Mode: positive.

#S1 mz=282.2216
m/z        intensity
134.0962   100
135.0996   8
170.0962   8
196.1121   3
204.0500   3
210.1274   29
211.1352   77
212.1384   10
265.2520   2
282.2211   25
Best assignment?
C20H28N+; most likely C20H27N as [M+H]+. No structure assigned. Likely class: Benzene and substituted derivatives. Estimated probability 0.99. Retention time: 31.2 min.
Fragment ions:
- m/z 134.0962 C9H12N+
- m/z 170.0962 C12H12N+
- m/z 210.1274 C15H16N+ loss of C5H12
- m/z 211.1352 C15H17N+•
- m/z 282.2211 precursor
Candidates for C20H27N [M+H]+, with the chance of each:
- N-phenyl-4-(2,4,4-trimethylpentan-2-yl)aniline, CC(C)(C)CC(C)(C)c1ccc(Nc2ccccc2)cc1: 32%
- DBDPA, CC(C)(C)c1ccc(Nc2ccc(C(C)(C)C)cc2)cc1: 4%
- none of these: 64%

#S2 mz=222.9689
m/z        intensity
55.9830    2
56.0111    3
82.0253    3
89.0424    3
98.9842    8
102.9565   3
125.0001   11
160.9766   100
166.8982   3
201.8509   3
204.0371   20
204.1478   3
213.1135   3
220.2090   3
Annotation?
The ion is C4H10Cl2O4P+. May be an in-source fragment. Estimated probability 0.95. Retention time: 27.4 min.

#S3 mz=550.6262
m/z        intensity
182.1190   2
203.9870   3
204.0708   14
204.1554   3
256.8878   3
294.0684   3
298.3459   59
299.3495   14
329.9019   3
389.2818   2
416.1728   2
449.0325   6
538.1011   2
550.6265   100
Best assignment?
Not annotated. Retention time: 35.3 min.

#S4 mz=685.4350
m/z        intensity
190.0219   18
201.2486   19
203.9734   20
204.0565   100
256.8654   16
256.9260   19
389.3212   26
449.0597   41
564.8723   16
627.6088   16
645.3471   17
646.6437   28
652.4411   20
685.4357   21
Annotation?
Unknown. Retention time: 33.4 min.

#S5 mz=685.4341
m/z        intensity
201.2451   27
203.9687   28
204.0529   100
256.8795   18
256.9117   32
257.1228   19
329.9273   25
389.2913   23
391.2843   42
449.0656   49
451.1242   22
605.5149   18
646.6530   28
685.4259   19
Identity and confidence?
No annotation. Retention time: 31.2 min.

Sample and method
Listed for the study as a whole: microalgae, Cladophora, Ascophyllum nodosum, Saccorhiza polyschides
Mass spectrometer: LTQ Orbitrap
Study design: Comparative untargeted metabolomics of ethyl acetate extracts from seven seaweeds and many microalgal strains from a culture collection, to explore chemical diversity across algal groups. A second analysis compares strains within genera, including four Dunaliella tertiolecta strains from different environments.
Material: microalgal culture extract
Extract: ethyl acetate
Strain: CCAP 66-4
Title: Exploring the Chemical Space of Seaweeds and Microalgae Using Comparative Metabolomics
